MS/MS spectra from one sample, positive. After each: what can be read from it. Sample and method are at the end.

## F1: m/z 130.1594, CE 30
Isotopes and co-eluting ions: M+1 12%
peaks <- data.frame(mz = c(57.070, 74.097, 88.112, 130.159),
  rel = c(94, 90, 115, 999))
Ion formula C8H20N+; adduct and structure open. Likely class: Organonitrogen compounds. Retention time: 180 s.
Fragment ions: 130.159 C8H20N+ (precursor); 88.112 C5H14N+ (loss of C3H6); 74.097 C4H12N+ (loss of C4H8); 57.070 C4H9+ (loss of C4H11N)

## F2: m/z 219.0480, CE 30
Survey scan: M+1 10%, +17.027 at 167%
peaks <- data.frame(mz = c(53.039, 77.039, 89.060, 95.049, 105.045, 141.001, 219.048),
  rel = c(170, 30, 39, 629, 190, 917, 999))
C12H11O2S+; most likely C12H10O2S as [M+H]+. No structure assigned. Likely class: Benzene and substituted derivatives. Retention time: 180 s.
Fragment ions: 219.048 C12H11O2S+ (precursor); 141.001 C6H5O2S+ (loss of C6H6); 95.049 C6H7O+ (loss of C6H4OS); 53.039 C4H5+ (loss of C8H6O2S)
Structure candidates for C12H10O2S [M+H]+, most likely first: 0.45 Diphenylsulfone, O=S(=O)(c1ccccc1)c1ccccc1; 0.55 something else

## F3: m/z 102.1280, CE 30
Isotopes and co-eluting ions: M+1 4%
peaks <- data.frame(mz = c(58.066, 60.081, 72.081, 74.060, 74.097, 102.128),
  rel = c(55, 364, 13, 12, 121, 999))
Ion formula C6H16N+; adduct and structure open. Likely class: Organonitrogen compounds. Retention time: 180 s.
Fragment ions: 102.128 C6H16N+ (precursor); 74.097 C4H12N+ (loss of C2H4); 60.081 C3H10N+ (loss of C3H6); 58.066 C3H8N+ (loss of C3H8)

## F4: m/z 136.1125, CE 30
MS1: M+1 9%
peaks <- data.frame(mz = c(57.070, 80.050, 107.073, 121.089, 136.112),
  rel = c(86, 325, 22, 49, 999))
Ion formula C9H14N+; adduct and structure open. Retention time: 180 s.
Fragment ions: 136.112 C9H14N+ (precursor); 121.089 C8H11N+•; 80.050 C5H6N+ (loss of C4H8); 57.070 C4H9+ (loss of C5H5N)

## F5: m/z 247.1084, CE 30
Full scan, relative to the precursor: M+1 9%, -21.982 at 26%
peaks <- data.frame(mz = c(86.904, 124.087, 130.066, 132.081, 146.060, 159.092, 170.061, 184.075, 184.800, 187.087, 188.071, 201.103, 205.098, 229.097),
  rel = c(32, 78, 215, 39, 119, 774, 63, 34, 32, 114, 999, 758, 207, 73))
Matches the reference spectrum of N-Acetyltryptophan. Formula C13H14N2O3, ion [M+H]+, structure CC(O)=NC(Cc1c[nH]c2ccccc12)C(=O)O. (Organic acids and derivatives > Carboxylic acids and derivatives). Retention time: 180 s.
Fragment ions: 229.097 C13H13N2O2+ (loss of H2O); 205.098 C11H13N2O2+ (loss of C2H2O); 201.103 C12H13N2O+ (loss of CH2O2); 188.071 C11H10NO2+ (loss of C2H5NO); 187.087 C11H11N2O+ (loss of C2H4O2); 170.061 C11H8NO+ (loss of C2H7NO2); 159.092 C10H11N2+ tryptophan immonium; 146.060 C9H8NO+ (loss of C4H7NO2); 132.081 C9H10N+ (loss of C4H5NO3); 130.066 C9H8N+ indolylmethyl (quinolinium)

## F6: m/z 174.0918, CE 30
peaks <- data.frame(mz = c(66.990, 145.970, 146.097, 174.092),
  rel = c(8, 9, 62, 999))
Ion formula C11H12NO+; adduct and structure open. Retention time: 180 s.
Fragment ions: 174.092 C11H12NO+ (precursor); 146.097 C10H12N+ (loss of CO)

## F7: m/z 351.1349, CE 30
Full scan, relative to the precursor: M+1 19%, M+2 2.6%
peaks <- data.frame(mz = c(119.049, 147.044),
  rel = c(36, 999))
C20H19N2O4+; most likely C20H18N2O4 as [M+H]+. No structure assigned. Retention time: 181 s.
Fragment ions: 147.044 C9H7O2+
Structure candidates for C20H18N2O4 [M+H]+, most likely first: 0.38 O=C(C=Cc1ccc(O)cc1)NC(Cc1c[nH]c2ccccc12)C(=O)O; 0.62 something else

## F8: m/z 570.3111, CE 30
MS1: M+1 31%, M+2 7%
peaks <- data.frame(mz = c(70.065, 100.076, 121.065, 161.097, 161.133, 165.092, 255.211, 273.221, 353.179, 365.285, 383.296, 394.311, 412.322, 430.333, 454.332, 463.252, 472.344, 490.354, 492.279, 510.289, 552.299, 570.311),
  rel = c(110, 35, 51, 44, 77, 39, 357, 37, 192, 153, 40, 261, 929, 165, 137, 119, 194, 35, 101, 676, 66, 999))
C29H48NO8S+; most likely C29H47NO8S as [M+H]+. No structure assigned. Likely class: Steroids and steroid derivatives. Retention time: 181 s.
Fragment ions: 570.311 C29H48NO8S+ (precursor); 510.289 C27H44NO6S+ (loss of C2H4O2); 492.279 C27H42NO5S+ (loss of C2H6O3); 472.344 C29H46NO4+ (loss of H2O4S); 463.252 C26H39O5S+ (loss of C3H9NO3); 430.333 C27H44NO3+ (loss of C2H4O5S); 412.322 C27H42NO2+ (loss of C2H6O6S); 394.311 C27H40NO+ (loss of C2H8O7S); 383.296 C26H39O2+ (loss of C3H9NO6S); 365.285 C26H37O+; 353.179 C19H29O4S+; 273.221 C19H29O+; 255.211 C19H27+; 165.092 C10H13O2+; 161.133 C12H17+; 161.097 C11H13O+; 121.065 C8H9O+; 70.065 C4H8N+

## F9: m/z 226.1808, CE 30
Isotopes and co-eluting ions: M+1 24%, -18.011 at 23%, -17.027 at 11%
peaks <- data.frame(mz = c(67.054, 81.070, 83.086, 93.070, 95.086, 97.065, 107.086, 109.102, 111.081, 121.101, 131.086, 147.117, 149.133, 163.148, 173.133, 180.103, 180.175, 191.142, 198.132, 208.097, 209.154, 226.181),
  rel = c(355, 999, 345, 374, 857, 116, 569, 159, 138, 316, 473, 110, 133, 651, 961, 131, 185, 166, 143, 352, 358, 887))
Ion formula C13H24NO2+; adduct and structure open. Retention time: 181 s.
Fragment ions: 226.181 C13H24NO2+ (precursor); 209.154 C13H21O2+ (loss of NH3); 180.175 C12H22N+ (loss of CH2O2); 173.133 C13H17+ (loss of 2 H2O + NH3); 163.148 C12H19+ (loss of CH5NO2); 149.133 C11H17+ (loss of C2H7NO2); 147.117 C11H15+ (loss of C2H9NO2); 131.086 C10H11+ (loss of C3H13NO2); 121.101 C9H13+ (loss of C4H11NO2); 111.081 C7H11O+ (loss of C6H13NO); 109.102 C8H13+ (loss of C5H11NO2); 107.086 C8H11+ (loss of C5H13NO2); 97.065 C6H9O+ (loss of C7H15NO); 95.086 C7H11+ (loss of C6H13NO2); 93.070 C7H9+ (loss of C6H15NO2); 83.086 C6H11+ (loss of C7H13NO2); 81.070 C6H9+ (loss of C7H15NO2); 67.054 C5H7+ (loss of C8H17NO2)

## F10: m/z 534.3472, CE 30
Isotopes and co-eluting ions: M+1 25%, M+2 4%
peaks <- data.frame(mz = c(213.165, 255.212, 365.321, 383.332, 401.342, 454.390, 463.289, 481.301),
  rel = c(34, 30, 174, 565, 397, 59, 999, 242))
C27H52NO7S+; most likely C27H48O7S as [M+NH4]+. No structure assigned. Likely class: Steroids and steroid derivatives. Retention time: 181 s.
Fragment ions: 481.301 C27H45O5S+ (loss of 2 H2O + NH3); 463.289 C27H43O4S+ (loss of H9NO3); 454.390 C27H52NO4+ (loss of SO3)

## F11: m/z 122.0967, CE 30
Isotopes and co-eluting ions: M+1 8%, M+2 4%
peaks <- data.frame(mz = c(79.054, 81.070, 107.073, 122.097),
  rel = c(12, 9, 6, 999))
Ion formula C8H12N+; adduct and structure open. Retention time: 182 s.
Fragment ions: 122.097 C8H12N+ (precursor); 107.073 C7H9N+•; 81.070 C6H9+ (loss of C2H3N); 79.054 C6H7+ (loss of C2H5N)

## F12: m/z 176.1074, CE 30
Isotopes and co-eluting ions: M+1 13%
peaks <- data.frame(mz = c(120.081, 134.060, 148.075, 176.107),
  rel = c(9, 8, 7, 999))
Ion formula C11H14NO+; adduct and structure open. Retention time: 182 s.
Fragment ions: 176.107 C11H14NO+ (precursor); 148.075 C9H10NO+ (loss of C2H4); 134.060 C8H8NO+ (loss of C3H6); 120.081 C8H10N+ (loss of C3H4O)

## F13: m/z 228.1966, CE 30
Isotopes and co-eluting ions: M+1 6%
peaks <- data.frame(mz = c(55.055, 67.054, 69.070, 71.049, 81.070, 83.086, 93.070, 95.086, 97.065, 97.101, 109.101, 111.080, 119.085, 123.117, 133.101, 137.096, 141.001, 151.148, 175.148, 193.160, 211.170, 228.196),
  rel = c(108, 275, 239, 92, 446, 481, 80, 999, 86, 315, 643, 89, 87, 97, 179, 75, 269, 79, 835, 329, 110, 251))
Ion formula C13H26NO2+; adduct and structure open. Likely class: Fatty Acyls. Retention time: 183 s.
Fragment ions: 228.196 C13H26NO2+ (precursor); 211.170 C13H23O2+ (loss of NH3); 193.160 C13H21O+ (loss of H2O + NH3); 175.148 C13H19+ (loss of 2 H2O + NH3); 151.148 C11H19+ (loss of C2H7NO2); 133.101 C10H13+ (loss of C3H13NO2); 123.117 C9H15+ (loss of C4H11NO2); 119.085 C9H11+ (loss of C4H15NO2); 111.080 C7H11O+ (loss of C6H15NO); 109.101 C8H13+ (loss of C5H13NO2); 97.101 C7H13+ (loss of C6H13NO2); 97.065 C6H9O+ (loss of C7H17NO); 95.086 C7H11+ (loss of C6H15NO2); 93.070 C7H9+ (loss of C6H17NO2); 83.086 C6H11+ (loss of C7H15NO2); 81.070 C6H9+ (loss of C7H17NO2); 71.049 C4H7O+ (loss of C9H19NO); 69.070 C5H9+ (loss of C8H17NO2); 67.054 C5H7+ (loss of C8H19NO2); 55.055 C4H7+ (loss of C9H19NO2)

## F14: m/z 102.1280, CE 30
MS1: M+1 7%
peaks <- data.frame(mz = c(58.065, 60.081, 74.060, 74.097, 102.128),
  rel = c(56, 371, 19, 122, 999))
Ion formula C6H16N+; adduct and structure open. Likely class: Organonitrogen compounds. Retention time: 183 s.
Fragment ions: 102.128 C6H16N+ (precursor); 74.097 C4H12N+ (loss of C2H4); 60.081 C3H10N+ (loss of C3H6); 58.065 C3H8N+ (loss of C3H8)

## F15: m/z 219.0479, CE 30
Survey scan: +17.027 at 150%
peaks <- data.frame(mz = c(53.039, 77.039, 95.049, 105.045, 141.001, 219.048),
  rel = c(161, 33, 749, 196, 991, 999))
C12H11O2S+; most likely C12H10O2S as [M+H]+. No structure assigned. Likely class: Benzene and substituted derivatives. Retention time: 184 s.
Fragment ions: 219.048 C12H11O2S+ (precursor); 141.001 C6H5O2S+ (loss of C6H6); 95.049 C6H7O+ (loss of C6H4OS); 53.039 C4H5+ (loss of C8H6O2S)
Structure candidates for C12H10O2S [M+H]+, most likely first: 0.45 Diphenylsulfone, O=S(=O)(c1ccccc1)c1ccccc1; 0.55 something else

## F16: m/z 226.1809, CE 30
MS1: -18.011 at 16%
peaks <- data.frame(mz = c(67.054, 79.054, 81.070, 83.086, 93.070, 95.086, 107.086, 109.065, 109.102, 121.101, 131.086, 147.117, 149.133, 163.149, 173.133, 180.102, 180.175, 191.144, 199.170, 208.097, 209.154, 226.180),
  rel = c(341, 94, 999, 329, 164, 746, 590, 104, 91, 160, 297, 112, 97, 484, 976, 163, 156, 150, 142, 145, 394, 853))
Ion formula C13H24NO2+; adduct and structure open. Retention time: 185 s.
Fragment ions: 226.180 C13H24NO2+ (precursor); 209.154 C13H21O2+ (loss of NH3); 199.170 C12H23O2+ (loss of HCN); 191.144 C13H19O+ (loss of H2O + NH3); 180.175 C12H22N+ (loss of CH2O2); 173.133 C13H17+ (loss of 2 H2O + NH3); 163.149 C12H19+ (loss of CH5NO2); 149.133 C11H17+ (loss of C2H7NO2); 147.117 C11H15+ (loss of C2H9NO2); 131.086 C10H11+ (loss of C3H13NO2); 121.101 C9H13+ (loss of C4H11NO2); 109.102 C8H13+ (loss of C5H11NO2); 109.065 C7H9O+ (loss of C6H15NO); 107.086 C8H11+ (loss of C5H13NO2); 95.086 C7H11+ (loss of C6H13NO2); 93.070 C7H9+ (loss of C6H15NO2); 83.086 C6H11+ (loss of C7H13NO2); 81.070 C6H9+ (loss of C7H15NO2); 79.054 C6H7+ (loss of C7H17NO2); 67.054 C5H7+ (loss of C8H17NO2)

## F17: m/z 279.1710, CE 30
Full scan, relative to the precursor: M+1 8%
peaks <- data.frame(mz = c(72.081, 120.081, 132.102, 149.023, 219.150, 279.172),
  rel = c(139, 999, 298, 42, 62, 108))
C15H23N2O3+; most likely C15H22N2O3 as [M+H]+. No structure assigned. Retention time: 185 s.
Fragment ions: 279.172 C15H23N2O3+ (precursor); 219.150 C13H19N2O+ (loss of C2H4O2); 149.023 C8H5O3+ (loss of C7H18N2); 132.102 C6H14NO2+ (loss of C9H9NO); 120.081 C8H10N+ (loss of C7H13NO3); 72.081 C4H10N+

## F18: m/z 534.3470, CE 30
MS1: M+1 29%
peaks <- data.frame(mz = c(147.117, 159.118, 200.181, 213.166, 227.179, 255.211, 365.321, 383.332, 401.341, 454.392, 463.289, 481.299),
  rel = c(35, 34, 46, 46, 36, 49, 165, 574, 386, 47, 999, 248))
C27H52NO7S+; most likely C27H48O7S as [M+NH4]+. No structure assigned. Likely class: Steroids and steroid derivatives. Retention time: 185 s.
Fragment ions: 481.299 C27H45O5S+ (loss of 2 H2O + NH3); 463.289 C27H43O4S+ (loss of H9NO3); 255.211 C19H27+

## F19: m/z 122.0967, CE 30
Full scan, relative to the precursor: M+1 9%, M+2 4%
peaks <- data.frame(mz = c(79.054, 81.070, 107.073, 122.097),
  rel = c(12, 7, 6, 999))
Ion formula C8H12N+; adduct and structure open. Retention time: 185 s.
Fragment ions: 122.097 C8H12N+ (precursor); 107.073 C7H9N+•; 81.070 C6H9+ (loss of C2H3N); 79.054 C6H7+ (loss of C2H5N)

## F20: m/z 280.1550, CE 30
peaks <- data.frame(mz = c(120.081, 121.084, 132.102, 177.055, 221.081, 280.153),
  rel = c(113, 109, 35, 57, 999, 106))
C15H22NO4+; most likely C15H22NO4 as [M]+. No structure assigned. Likely class: Cinnamic acids and derivatives. Retention time: 186 s.
Fragment ions: 280.153 C15H22NO4+ (precursor); 221.081 C12H13O4+ (loss of C3H9N); 177.055 C10H9O3+ (loss of C5H13NO); 120.081 C8H10N+ (loss of C7H12O4)
Structure candidates for C15H22NO4 [M]+, most likely first: 0.46 Feruloylcholine, COc1cc(C=CC(=O)OCC[N+](C)(C)C)ccc1O; 0.54 something else

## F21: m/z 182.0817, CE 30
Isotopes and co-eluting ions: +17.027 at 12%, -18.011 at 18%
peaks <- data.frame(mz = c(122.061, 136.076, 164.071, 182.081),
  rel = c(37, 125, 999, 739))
Ion formula C9H12NO3+; adduct and structure open. Retention time: 186 s.
Fragment ions: 182.081 C9H12NO3+ (precursor); 164.071 C9H10NO2+ (loss of H2O); 136.076 C8H10NO+ (loss of CH2O2)

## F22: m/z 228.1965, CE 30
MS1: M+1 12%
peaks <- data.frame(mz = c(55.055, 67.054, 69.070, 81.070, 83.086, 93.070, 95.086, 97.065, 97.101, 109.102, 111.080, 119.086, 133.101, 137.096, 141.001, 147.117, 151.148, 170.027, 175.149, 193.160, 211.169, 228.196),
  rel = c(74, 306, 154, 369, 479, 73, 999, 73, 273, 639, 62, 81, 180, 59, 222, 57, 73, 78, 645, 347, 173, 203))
Ion formula C13H26NO2+; adduct and structure open. Likely class: Fatty Acyls. Retention time: 187 s.
Fragment ions: 228.196 C13H26NO2+ (precursor); 211.169 C13H23O2+ (loss of NH3); 193.160 C13H21O+ (loss of H2O + NH3); 175.149 C13H19+ (loss of 2 H2O + NH3); 151.148 C11H19+ (loss of C2H7NO2); 147.117 C11H15+ (loss of C2H11NO2); 133.101 C10H13+ (loss of C3H13NO2); 119.086 C9H11+ (loss of C4H15NO2); 111.080 C7H11O+ (loss of C6H15NO); 109.102 C8H13+ (loss of C5H13NO2); 97.101 C7H13+ (loss of C6H13NO2); 97.065 C6H9O+ (loss of C7H17NO); 95.086 C7H11+ (loss of C6H15NO2); 93.070 C7H9+ (loss of C6H17NO2); 83.086 C6H11+ (loss of C7H15NO2); 81.070 C6H9+ (loss of C7H17NO2); 69.070 C5H9+ (loss of C8H17NO2); 67.054 C5H7+ (loss of C8H19NO2); 55.055 C4H7+ (loss of C9H19NO2)

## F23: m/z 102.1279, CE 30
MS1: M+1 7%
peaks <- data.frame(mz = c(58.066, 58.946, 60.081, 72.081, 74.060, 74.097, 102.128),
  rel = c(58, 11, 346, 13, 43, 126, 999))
Ion formula C6H16N+; adduct and structure open. Likely class: Organonitrogen compounds. Retention time: 187 s.
Fragment ions: 102.128 C6H16N+ (precursor); 74.097 C4H12N+ (loss of C2H4); 60.081 C3H10N+ (loss of C3H6); 58.066 C3H8N+ (loss of C3H8)

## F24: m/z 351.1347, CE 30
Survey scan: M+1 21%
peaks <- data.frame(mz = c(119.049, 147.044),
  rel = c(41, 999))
C20H19N2O4+; most likely C20H18N2O4 as [M+H]+. No structure assigned. Retention time: 188 s.
Fragment ions: 147.044 C9H7O2+; 119.049 C8H7O+
Structure candidates for C20H18N2O4 [M+H]+, most likely first: 0.38 O=C(C=Cc1ccc(O)cc1)NC(Cc1c[nH]c2ccccc12)C(=O)O; 0.62 something else

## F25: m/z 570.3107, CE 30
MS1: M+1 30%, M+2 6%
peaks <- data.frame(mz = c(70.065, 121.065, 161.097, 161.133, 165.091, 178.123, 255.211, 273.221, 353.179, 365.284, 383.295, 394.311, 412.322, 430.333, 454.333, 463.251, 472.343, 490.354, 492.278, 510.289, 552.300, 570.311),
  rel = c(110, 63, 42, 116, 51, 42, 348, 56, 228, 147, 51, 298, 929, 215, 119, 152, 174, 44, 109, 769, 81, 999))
C29H48NO8S+; most likely C29H47NO8S as [M+H]+. No structure assigned. Retention time: 188 s.
Fragment ions: 570.311 C29H48NO8S+ (precursor); 552.300 C29H46NO7S+ (loss of H2O); 510.289 C27H44NO6S+ (loss of C2H4O2); 492.278 C27H42NO5S+ (loss of C2H6O3); 490.354 C29H48NO5+ (loss of SO3); 472.343 C29H46NO4+ (loss of H2O4S); 463.251 C26H39O5S+ (loss of C3H9NO3); 430.333 C27H44NO3+ (loss of C2H4O5S); 412.322 C27H42NO2+ (loss of C2H6O6S); 394.311 C27H40NO+ (loss of C2H8O7S); 383.295 C26H39O2+ (loss of C3H9NO6S); 365.284 C26H37O+; 353.179 C19H29O4S+; 255.211 C19H27+; 178.123 C11H16NO+; 165.091 C10H13O2+; 161.133 C12H17+; 161.097 C11H13O+; 121.065 C8H9O+; 70.065 C4H8N+

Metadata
Species: Homo sapiens
Mass spectrometer: Thermo Q Exactive Plus Orbitrap
Material: jejunum lumen supernatant
Method: HILIC, positive mode
Time: time point 13
Sample metadata: factor: Time point 13
Data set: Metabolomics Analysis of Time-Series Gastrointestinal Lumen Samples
